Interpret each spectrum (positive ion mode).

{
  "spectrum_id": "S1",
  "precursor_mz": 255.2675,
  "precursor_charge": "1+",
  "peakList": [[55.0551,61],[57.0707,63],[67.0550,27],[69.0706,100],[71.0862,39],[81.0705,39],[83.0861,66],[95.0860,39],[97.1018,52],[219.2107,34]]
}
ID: Peaks explained: 97.1018 C7H13+, 83.0861 C6H11+, 71.0862 C5H11+, 69.0706 C5H9+, 57.0707 C4H9+, 55.0551 C4H7+. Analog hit: FA 18:1 | [M+H]+ | delta -27.9949 | -CO. (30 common, 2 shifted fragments) That gives C17H34O ([M+H]+). Treat the relationship as a lead only. tR 0.2 min.

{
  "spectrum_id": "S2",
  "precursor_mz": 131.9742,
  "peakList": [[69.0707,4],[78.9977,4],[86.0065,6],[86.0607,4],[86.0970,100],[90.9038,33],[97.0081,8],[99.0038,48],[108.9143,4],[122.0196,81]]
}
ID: Not annotated. tR 1.8 min.

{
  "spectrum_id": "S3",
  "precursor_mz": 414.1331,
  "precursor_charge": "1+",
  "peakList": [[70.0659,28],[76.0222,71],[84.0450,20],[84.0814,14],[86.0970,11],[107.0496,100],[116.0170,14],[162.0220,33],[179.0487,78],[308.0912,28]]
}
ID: Fragment formulas: 179.0487 C5H11N2O3S+, 107.0496 C7H7O+. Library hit: S-(4-Hydroxybenzyl)glutathione; C17H23N3O7S; [M+H]+; NC(CCC(=O)NC(CSCc1ccc(O)cc1)C(=O)NCC(=O)O)C(=O)O. Could also be C=CC=CC=CC(=O)NC(CCC(=O)NC(CS)C(=O)NCC(=O)O)C(=O)O. tR 2.1 min.

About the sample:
Sample origin: Mus musculus
Acquired on: Q Exactive Plus
Study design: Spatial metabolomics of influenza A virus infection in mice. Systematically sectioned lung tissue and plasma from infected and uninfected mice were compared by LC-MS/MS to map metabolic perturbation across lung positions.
This injection: method: C8 reverse phase, positive polarity, ddMS2, Q Exactive Plus; extract: methanol-water then dichloromethane-methanol; latitude and longitude as deposited: 35.19 N, 97.44 W; treatment: uninfected control; health: healthy; material: lung tissue
Project: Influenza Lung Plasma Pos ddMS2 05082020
